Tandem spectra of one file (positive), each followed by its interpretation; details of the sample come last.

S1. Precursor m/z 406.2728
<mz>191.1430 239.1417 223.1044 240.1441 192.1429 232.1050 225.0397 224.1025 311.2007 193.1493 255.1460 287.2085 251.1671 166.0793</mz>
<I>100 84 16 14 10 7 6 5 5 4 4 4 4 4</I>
<annotation>"C13H19O+" "C17H19O+" "" "" "" "" "" "" "C21H27O2+" "" "" "" "" ""</annotation>
Best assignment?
C27H36NO2+; most likely C27H32O2 as [M+NH4]+. No structure assigned. Likely class: Benzene and substituted derivatives. It comes off at 7.4 min.

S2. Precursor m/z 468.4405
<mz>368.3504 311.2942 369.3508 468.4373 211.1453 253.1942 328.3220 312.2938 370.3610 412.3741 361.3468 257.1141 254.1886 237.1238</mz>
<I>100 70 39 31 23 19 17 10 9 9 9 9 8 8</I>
<annotation>"C23H46NO2+" "C20H39O2+" "" "precursor" "" "" "C20H42NO2+" "" "" "" "" "" "" ""</annotation>
Best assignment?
The ion is C29H58NO3+. It comes off at 8.1 min.

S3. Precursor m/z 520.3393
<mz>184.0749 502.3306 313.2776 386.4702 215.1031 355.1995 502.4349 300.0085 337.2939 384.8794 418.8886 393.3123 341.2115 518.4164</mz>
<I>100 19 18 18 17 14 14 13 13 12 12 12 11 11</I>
<annotation>"C12H10NO+" "C26H49NO6P+" "" "" "C7H20O5P+" "" "" "" "" "" "" "C21H46O4P+" "C18H32NO3P+•" ""</annotation>
What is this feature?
The ion is C26H51NO7P+. It comes off at 6.5 min.

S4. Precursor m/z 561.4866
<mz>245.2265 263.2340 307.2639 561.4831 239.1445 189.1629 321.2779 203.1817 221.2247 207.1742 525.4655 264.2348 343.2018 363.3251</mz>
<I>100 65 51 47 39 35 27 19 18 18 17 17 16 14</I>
<annotation>"C18H29+" "" "C20H35O2+" "precursor" "" "C14H21+" "C21H37O2+" "" "" "C14H23O+" "C36H61O2+" "" "" "C24H43O2+"</annotation>
What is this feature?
The ion is C36H65O4+. It comes off at 8.1 min.

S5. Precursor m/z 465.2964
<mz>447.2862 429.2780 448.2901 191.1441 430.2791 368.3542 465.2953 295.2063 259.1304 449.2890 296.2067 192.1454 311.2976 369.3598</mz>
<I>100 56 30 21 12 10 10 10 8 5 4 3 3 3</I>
<annotation>"C28H40NaO3+" "" "" "" "" "" "precursor" "C21H27O+" "C14H20NaO3+" "" "" "" "" ""</annotation>
What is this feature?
The ion is C28H42NaO4+. This ion alone may not settle the call. It comes off at 8.2 min.

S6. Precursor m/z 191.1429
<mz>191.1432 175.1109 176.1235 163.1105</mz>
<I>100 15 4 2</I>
<annotation>"precursor" "C12H15O+" "" ""</annotation>
Annotation?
The ion is C13H19O+. It comes off at 7.5 min.

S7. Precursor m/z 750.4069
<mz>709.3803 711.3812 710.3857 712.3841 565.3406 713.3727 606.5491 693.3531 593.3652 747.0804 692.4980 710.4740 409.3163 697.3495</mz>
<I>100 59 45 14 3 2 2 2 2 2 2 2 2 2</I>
<annotation>"C40H47F2N8O2+" "" "" "" "" "" "" "" "" "" "" "" "" ""</annotation>
What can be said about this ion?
The ion is best explained as C42H50F2N9O2+. It comes off at 10.8 min.

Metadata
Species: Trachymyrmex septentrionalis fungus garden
MS platform: maXis
Extract: dichloromethane/methanol
Method: C18 reversed phase, ESI, maXis Q-TOF
Material: fungus garden
Dataset: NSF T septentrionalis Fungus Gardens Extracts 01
